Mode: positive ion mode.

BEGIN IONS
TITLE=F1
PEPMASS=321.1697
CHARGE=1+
87.081 4
105.091 3
149.023 100 C8H5O3+
167.034 3
199.075 4
217.086 2
235.097 23 C13H15O4+ (loss of C5H10O)
321.170 35 precursor
END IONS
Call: Best ion formula, uncertain: C18H25O5+. Observed at 378 s.

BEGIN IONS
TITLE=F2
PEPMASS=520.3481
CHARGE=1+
81.070 22 C6H9+
93.070 20 C7H9+
97.101 67 C7H13+
107.085 33 C8H11+
121.101 72
125.096 90
135.081 26
139.112 85 C9H15O+
153.092 23 C9H13O2+
189.112 46 C9H17O4+
203.128 51 C10H19O4+
217.143 58 C11H21O4+
227.129 34 C12H19O4+
231.159 50 C12H23O4+
241.144 50 C13H21O4+
273.170 89 C14H25O5+
287.185 100 C15H27O5+
485.311 79 C26H45O8+ (loss of H2O + NH3)
END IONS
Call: Ion C26H50NO9+, likely [M+NH4]+ of C26H46O9; structure open. Class: Glycerolipids. Observed at 382 s.

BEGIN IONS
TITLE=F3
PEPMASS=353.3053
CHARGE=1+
79.054 14 C6H7+
81.070 77 C6H9+
83.086 29 C6H11+
93.070 25 C7H9+
95.086 92 C7H11+
97.101 24 C7H13+
99.081 11 C6H11O+
107.085 22 C8H11+
109.101 54 C8H13+
119.086 11 C9H11+
121.101 38
123.117 25 C9H15+
135.117 25 C10H15+
149.132 15 C11H17+
307.190 13
317.284 36 C22H37O+ (loss of 2 H2O)
335.294 100 C22H39O2+ (loss of H2O)
353.305 26 precursor
END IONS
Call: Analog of FA 20:2; mass difference +44.0262, +C2H4O. (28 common, 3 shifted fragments) So [M+H]+ of C22H40O3. Treat the relationship as a lead only. Observed at 383 s.

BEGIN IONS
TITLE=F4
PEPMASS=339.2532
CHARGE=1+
81.070 40 C6H9+
91.054 20 C7H7+
93.070 30 C7H9+
95.085 100 C7H11+
107.086 23 C8H11+
109.101 48 C8H13+
119.085 36 C9H11+
121.101 26
131.086 20 C10H11+
133.102 31 C10H13+
137.096 37 C9H13O+
149.096 19 C10H13O+
151.112 70 C10H15O+
155.107 53 C9H15O2+
177.127 22 C12H17O+
275.200 56 C18H27O2+ (loss of C2H8O2)
293.211 88 C18H29O3+ (loss of C2H6O)
321.243 29
END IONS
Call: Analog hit: FA 18:3 ethyl ester | [M+H]+ | delta +31.9898 | +O2. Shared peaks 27, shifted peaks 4. Likely C20H34O4, observed as [M+H]+. The scaffold is a hypothesis. Observed at 389 s.

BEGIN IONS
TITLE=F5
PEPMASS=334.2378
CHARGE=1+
83.086 12 C6H11+
89.059 12
93.070 12 C7H9+
97.101 24 C7H13+
99.081 52 C6H11O+
107.086 15 C8H11+
111.080 13 C7H11O+
125.096 21
136.112 12 C9H14N+
162.091 51 C10H12NO+
172.112 20 C12H14N+
176.107 19 C11H14NO+
190.122 75 C12H16NO+
206.117 16 C12H16NO2+
217.143 13
236.165 20 C14H22NO2+ (loss of C6H10O)
288.196 100 C18H26NO2+ (loss of C2H6O)
334.239 65 precursor
END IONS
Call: Ion C20H32NO3+, likely [M+H]+ of C20H31NO3; structure open. Observed at 410 s.

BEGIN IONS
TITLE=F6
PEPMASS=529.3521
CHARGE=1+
119.086 29 C9H11+
133.101 21 C10H13+
135.117 18 C10H15+
147.117 21 C11H15+
159.117 22 C12H15+
161.133 14 C12H17+
163.112 14 C11H15O+
185.133 15 C14H17+
187.112 40 C13H15O+
189.164 100 C14H21+
203.179 19 C15H23+
205.123 24 C13H17O2+
219.138 39 C14H19O2+
391.299 16 C28H39O+
451.321 39 C30H43O3+ (loss of C2H6O3)
469.332 35 C30H45O4+ (loss of C2H4O2)
511.341 57 C32H47O5+ (loss of H2O)
529.354 69 precursor
END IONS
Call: Level 4: C32H49O6+. Observed at 412 s.

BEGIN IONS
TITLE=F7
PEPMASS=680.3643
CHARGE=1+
83.049 7 C5H7O+
101.060 13 C5H9O2+
111.044 38 C6H7O2+
129.055 23 C6H9O3+
147.065 8 C6H11O4+
149.023 44 C8H5O3+
167.034 12 C8H7O4+
179.107 12 C11H15O2+
197.117 7 C11H17O3+
215.128 35 C11H19O4+
217.086 17 C13H13O3+
235.097 100 C13H15O4+
253.107 8 C13H17O5+
283.190 4
303.159 11 C18H23O4+
449.217 52 C24H33O8+
577.264 7 C30H41O11+
663.338 95 C35H51O12+ (loss of NH3)
END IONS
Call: Best ion formula, uncertain: C35H54NO12+. Observed at 426 s.

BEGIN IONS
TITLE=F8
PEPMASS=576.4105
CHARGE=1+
81.070 18 C6H9+
83.086 17 C6H11+
97.101 63 C7H13+
107.085 38 C8H11+
109.101 18 C8H13+
125.096 100
127.112 43 C8H15O+
135.080 16
153.091 21 C9H13O2+
189.112 25 C9H17O4+
201.149 33 C11H21O3+
217.144 44 C11H21O4+
227.128 18 C12H19O4+
273.169 25 C14H25O5+
343.248 45 C19H35O5+
399.274 67 C22H39O6+
415.269 44 C22H39O7+
541.374 20 C30H53O8+ (loss of H2O + NH3)
END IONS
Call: Ion C30H58NO9+, likely [M+NH4]+ of C30H54O9; structure open. Observed at 433 s.

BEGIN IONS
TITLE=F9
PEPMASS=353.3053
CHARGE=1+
81.070 100 C6H9+
83.086 15 C6H11+
91.054 6 C7H7+
93.070 11 C7H9+
95.086 93 C7H11+
97.064 7 C6H9O+
97.101 13 C7H13+
107.086 12 C8H11+
109.101 56 C8H13+
121.101 17
123.117 29 C9H15+
133.101 10 C10H13+
135.117 16 C10H15+
149.133 7 C11H17+
210.944 6
305.299 7
307.190 9
307.264 53 C20H35O2+ (loss of C2H6O)
END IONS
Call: The ion is C22H41O3+. Observed at 477 s.

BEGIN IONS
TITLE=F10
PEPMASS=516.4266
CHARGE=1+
81.070 19 C6H9+
83.086 23 C6H11+
85.101 8 C6H13+
93.070 11 C7H9+
95.085 16 C7H11+
109.101 10 C8H13+
123.117 58 C9H15+
133.101 22 C10H13+
151.112 7 C10H15O+
187.133 30 C10H19O3+
234.120 6
243.159 43 C13H23O4+
257.248 5 C16H33O2+
313.273 100 C19H37O3+
321.368 5
481.388 64 C29H53O5+ (loss of H2O + NH3)
END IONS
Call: The ion is C29H58NO6+. Observed at 491 s.

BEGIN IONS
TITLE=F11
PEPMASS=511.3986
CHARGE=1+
79.055 18 C6H7+
81.070 38 C6H9+
83.086 35 C6H11+
85.101 19 C6H13+
93.070 8 C7H9+
95.085 30 C7H11+
97.101 100 C7H13+
107.086 50 C8H11+
109.101 24 C8H13+
123.116 8 C9H15+
125.096 99
135.080 21
153.091 23 C9H13O2+
167.107 13 C10H15O2+
171.138 9 C10H19O2+
209.117 13 C12H17O3+
217.144 29 C11H21O4+
511.400 66 precursor
END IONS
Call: Best ion formula, uncertain: C30H55O6+. Another ion of the same compound would help confirm this. Observed at 506 s.

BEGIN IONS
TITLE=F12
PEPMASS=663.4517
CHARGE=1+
327.078 25 C18H16O4P+
383.141 42 C22H24O4P+
439.203 61 C26H32O4P+
495.266 100 C30H40O4P+
551.328 43 C34H48O4P+
607.391 24 C38H56O4P+ (loss of C4H8)
663.454 8 precursor
END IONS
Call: The ion is C42H64O4P+. Class: Organic phosphoric acids and derivatives. Observed at 520 s.

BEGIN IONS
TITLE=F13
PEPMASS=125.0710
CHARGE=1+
83.060 2 C4H7N2+ (loss of C2H2O)
84.044 28 C4H6NO+ (loss of C2H3N)
97.076 1
107.060 3 C6H7N2+ (loss of H2O)
125.071 100 precursor
END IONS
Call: The ion is C6H9N2O+. Observed at 581 s.

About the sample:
Study organism: Homo sapiens
Mass spectrometer: Q Exactive
Extract: ethanol
Setting: house
Material: surface swab
Project: Homechem LCMS data
